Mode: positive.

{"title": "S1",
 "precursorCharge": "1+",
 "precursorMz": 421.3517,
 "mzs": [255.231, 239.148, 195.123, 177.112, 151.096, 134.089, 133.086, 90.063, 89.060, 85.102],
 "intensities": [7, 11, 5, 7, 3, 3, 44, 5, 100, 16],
 "ion": ["", "C10H23O6+", "C8H19O5+", "", "C6H15O4+", "", "", "", "", "C6H13+"]}
Call: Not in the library, but it fragments like Laureth-5 (CCCCCCCCCCCCOCCOCCOCCOCCOCCO) offset by +14.0157 = +CH2. So [M+H]+ of C23H48O6. Reads as one more CH2 (methylated form or homolog). The formula is firmer than the structure. RT 5.7 min.

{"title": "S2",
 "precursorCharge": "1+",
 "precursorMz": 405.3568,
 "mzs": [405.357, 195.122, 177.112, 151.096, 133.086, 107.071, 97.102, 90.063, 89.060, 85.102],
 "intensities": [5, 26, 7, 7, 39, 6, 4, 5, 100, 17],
 "ion": ["C23H49O5+ (precursor)", "C8H19O5+", "", "C6H15O4+", "", "C4H11O3+", "", "", "", "C6H13+"]}
Call: Composition C23H49O5+; not identified further. Likely class: Organooxygen compounds. Estimated probability 1.00. RT 5.9 min.

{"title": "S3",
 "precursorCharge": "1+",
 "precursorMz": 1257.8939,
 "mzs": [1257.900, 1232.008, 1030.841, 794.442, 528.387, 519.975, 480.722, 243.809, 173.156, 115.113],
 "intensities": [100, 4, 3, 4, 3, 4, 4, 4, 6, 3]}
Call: Not annotated. RT 6.9 min.

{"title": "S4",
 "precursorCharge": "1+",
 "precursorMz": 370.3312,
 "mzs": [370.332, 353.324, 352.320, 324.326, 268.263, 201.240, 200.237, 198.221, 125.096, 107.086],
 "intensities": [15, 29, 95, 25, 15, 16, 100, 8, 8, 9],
 "ion": ["C22H44NO3+ (precursor)", "", "C22H42NO2+", "C21H42NO+", "C17H34NO+", "", "C13H30N+", "C13H28N+", "C8H13O+", "C8H11+"]}
Call: C22H44NO3+; most likely C22H43NO3 as [M+H]+. No structure assigned. Likely class: Fatty Acyls. Estimated probability 0.98. RT 5.7 min.

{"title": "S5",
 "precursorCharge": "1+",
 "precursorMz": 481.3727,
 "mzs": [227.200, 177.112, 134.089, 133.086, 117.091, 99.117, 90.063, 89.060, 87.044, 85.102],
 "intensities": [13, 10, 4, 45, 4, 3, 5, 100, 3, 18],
 "ion": ["C14H27O2+", "C8H17O4+", "", "", "", "", "", "C4H9O2+", "", "C6H13+"]}
Call: Composition C25H53O8+; not identified further. Likely class: Organooxygen compounds. Estimated probability 0.93. RT 5.4 min.

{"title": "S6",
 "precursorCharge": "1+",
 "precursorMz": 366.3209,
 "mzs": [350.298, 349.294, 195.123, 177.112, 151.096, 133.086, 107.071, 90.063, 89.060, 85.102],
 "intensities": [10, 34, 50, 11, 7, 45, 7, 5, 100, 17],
 "ion": ["", "C19H41O5+", "C8H19O5+", "", "C6H15O4+", "", "C4H11O3+", "", "", "C6H13+"]}
Call: C19H44NO5+; most likely C19H40O5 as [M+NH4]+. No structure assigned. Likely class: Organooxygen compounds. Estimated probability 0.99. RT 5.4 min.
Structure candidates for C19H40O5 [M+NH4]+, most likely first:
2-[2-[2-(2-undecoxyethoxy)ethoxy]ethoxy]ethanol, CCCCCCCCCCCOCCOCCOCCOCCO, p=49%
not listed, p=51%

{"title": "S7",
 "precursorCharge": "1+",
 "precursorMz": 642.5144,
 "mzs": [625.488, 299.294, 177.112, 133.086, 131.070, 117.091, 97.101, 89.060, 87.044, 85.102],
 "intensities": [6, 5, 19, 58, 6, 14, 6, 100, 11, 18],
 "ion": ["C33H69O10+", "C19H39O2+", "C8H17O4+", "", "C6H11O3+", "C6H13O2+", "C7H13+", "C4H9O2+", "C4H7O2+", "C6H13+"]}
Call: Composition C33H72NO10+; not identified further. Estimated probability 0.99. RT 6.4 min.

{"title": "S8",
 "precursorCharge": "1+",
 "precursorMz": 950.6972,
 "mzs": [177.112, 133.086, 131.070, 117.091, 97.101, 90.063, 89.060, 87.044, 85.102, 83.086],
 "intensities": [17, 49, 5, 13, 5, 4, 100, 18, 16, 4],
 "ion": ["C8H17O4+", "", "C6H11O3+", "C6H13O2+", "C7H13+", "", "C4H9O2+", "C4H7O2+", "C6H13+", ""]}
Call: C47H100NO17+; most likely C47H96O17 as [M+NH4]+. No structure assigned. Estimated probability 0.96. RT 5.8 min.
Structure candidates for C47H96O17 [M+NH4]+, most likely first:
CCCCCCCCCCCCCCCOCCOCCOCCOCCOCCOCCOCCOCCOCCOCCOCCOCCOCCOCCOCCOCCO, p=29%
not listed, p=71%

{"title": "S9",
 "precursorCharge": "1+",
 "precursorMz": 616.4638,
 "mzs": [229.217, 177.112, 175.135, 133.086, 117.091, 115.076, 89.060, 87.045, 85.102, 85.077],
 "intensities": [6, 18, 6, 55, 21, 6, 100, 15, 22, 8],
 "ion": ["C14H29O2+", "C8H17O4+", "", "", "C6H13O2+", "C6H11O2+", "C4H9O2+", "C4H7O2+", "C6H13+", ""]}
Call: C30H66NO11+; most likely C30H62O11 as [M+NH4]+. No structure assigned. Likely class: Organooxygen compounds. Estimated probability 0.95. RT 6.1 min.
Structure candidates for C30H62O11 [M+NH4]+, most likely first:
CCCCCCCCCCOCCOCCOCCOCCOCCOCCOCCOCCOCCOCCO, p=46%
not listed, p=54%

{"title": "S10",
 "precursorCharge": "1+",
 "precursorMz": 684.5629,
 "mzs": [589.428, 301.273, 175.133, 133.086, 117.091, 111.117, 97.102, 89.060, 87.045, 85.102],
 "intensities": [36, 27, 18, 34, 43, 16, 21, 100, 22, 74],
 "ion": ["", "C18H37O3+", "C9H19O3+", "", "C6H13O2+", "C8H15+", "C7H13+", "", "C4H7O2+", "C6H13+"]}
Call: C36H78NO10+; most likely C36H74O10 as [M+NH4]+. No structure assigned. Estimated probability 0.95. RT 6.1 min.

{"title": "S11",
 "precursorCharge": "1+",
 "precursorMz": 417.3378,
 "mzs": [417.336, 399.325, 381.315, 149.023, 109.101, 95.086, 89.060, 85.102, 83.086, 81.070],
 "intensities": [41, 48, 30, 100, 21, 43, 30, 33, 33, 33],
 "ion": ["C27H45O3+ (precursor)", "C27H43O2+", "C27H41O+", "C8H5O3+", "C8H13+", "C7H11+", "", "C6H13+", "C6H11+", "C6H9+"]}
Call: Composition C27H45O3+; not identified further. Estimated probability 0.99. RT 5.7 min.

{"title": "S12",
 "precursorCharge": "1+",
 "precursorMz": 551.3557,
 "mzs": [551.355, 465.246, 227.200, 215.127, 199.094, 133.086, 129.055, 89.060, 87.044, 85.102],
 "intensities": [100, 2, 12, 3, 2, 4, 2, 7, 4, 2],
 "ion": ["C29H52NaO8+ (precursor)", "C23H38NaO8+", "C14H27O2+", "C11H19O4+", "C8H16NaO4+", "", "C6H9O3+", "", "C4H7O2+", "C6H13+"]}
Call: C29H52NaO8+; most likely C29H52O8 as [M+Na]+. No structure assigned. Estimated probability 0.93. RT 5.5 min.
Structure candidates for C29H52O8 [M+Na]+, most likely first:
CCCCCCC(C)(C)c1ccc(OCCOCCOCCOCCOCCOCCOCCO)cc1, p=49%
CCC(C)(C)CC(C)(C)c1ccc(OCCOCCOCCOCCOCCOCCOCCO)cc1 (in silico), p=4%
not listed, p=47%

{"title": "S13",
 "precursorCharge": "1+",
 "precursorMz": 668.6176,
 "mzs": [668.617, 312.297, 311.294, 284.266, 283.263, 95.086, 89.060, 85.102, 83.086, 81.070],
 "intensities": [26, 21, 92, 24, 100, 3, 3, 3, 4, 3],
 "ion": ["C41H82NO5+ (precursor)", "", "C20H39O2+", "", "C18H35O2+", "", "", "", "", ""]}
Call: Best ion formula, uncertain: C41H82NO5+. RT 7.7 min.

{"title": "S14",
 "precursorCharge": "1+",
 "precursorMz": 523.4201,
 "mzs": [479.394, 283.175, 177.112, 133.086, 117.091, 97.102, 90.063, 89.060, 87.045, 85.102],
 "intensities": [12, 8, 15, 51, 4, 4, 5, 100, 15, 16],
 "ion": ["C26H55O7+", "C12H27O7+", "", "", "C6H13O2+", "", "", "", "C4H7O2+", "C6H13+"]}
Call: C28H59O8+; most likely C28H58O8 as [M+H]+. No structure assigned. Likely class: Organooxygen compounds. Estimated probability 0.98. RT 5.8 min.
Structure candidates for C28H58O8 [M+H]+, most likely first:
CCCCCCCCCCCCCCOCCOCCOCCOCCOCCOCCOCCO, p=47%
not listed, p=53%

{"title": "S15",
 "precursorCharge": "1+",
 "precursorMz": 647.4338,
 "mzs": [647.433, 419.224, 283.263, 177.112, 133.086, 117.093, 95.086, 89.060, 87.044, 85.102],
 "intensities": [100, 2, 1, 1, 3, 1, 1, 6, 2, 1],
 "ion": ["C32H64NaO11+ (precursor)", "C18H36NaO9+", "C18H35O2+", "C8H17O4+", "", "", "C7H11+", "C4H9O2+", "C4H7O2+", "C6H13+"]}
Call: C32H64NaO11+; most likely C32H64O11 as [M+Na]+. No structure assigned. This ion alone may not settle the call. Estimated probability 0.90. RT 5.6 min.

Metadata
Listed for the study as a whole: Homo sapiens, environmental samples
Mass spectrometer: Orbitrap (Q-Exactive)
Preparation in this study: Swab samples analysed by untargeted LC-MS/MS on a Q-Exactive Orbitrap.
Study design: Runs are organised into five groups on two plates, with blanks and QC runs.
Material: swab
